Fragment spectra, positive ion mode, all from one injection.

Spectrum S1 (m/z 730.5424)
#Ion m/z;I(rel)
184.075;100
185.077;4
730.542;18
Fragments are those of a phosphatidylcholine. Mass fits PC 32:2, C40H76NO8P, as [M+H]+. Observed at 15.9 min.

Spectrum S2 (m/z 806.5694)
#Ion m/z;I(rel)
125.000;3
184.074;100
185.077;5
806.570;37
Ion C46H81NO8P+, likely [M+H]+ of C46H80NO8P; structure open. Class: Glycerophospholipids. Observed at 16.0 min.

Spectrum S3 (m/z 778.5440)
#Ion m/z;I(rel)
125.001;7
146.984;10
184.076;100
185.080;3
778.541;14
Ion C44H77NO8P+, likely [M+H]+ of C44H76NO8P; structure open. Class: Glycerophospholipids. Observed at 16.0 min.

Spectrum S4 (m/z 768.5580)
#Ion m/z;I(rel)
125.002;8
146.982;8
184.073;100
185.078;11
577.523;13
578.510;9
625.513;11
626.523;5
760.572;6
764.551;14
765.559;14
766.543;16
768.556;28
Best ion formula, uncertain: C43H79NO8P+. Observed at 16.1 min.

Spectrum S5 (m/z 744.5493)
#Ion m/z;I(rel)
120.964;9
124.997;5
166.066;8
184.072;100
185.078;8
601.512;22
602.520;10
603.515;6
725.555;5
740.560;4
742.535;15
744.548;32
Ion C41H79NO8P+, likely [M+H]+ of C41H78NO8P; structure open. Observed at 16.1 min.

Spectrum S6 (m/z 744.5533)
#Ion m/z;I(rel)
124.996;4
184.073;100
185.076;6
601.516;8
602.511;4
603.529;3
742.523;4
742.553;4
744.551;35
Assigned ions: 602.511 C38H68NO4+, 601.516 C39H69O4+. Composition C41H79NO8P+; not identified further. Observed at 16.2 min.

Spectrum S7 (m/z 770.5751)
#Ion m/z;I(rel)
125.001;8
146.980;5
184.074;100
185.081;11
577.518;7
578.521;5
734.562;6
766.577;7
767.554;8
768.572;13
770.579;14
Ion C43H81NO8P+, likely [M+H]+ of C43H80NO8P; structure open. Class: Glycerophospholipids. Observed at 16.2 min.

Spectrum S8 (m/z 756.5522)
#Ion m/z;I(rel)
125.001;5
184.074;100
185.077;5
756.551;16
Ion C42H79NO8P+, likely [M+H]+ of C42H78NO8P; structure open. Observed at 16.2 min.

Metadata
Organism: Homo sapiens
MS platform: maXis
Run details: clinical group: cystic fibrosis; extract: ethyl acetate:methanol:water 2:2:1; material: lung tissue
Study: Cystic Fibrosis Human lung tissue
Keywords: cystic fibrosis, human tissue, lung
Repository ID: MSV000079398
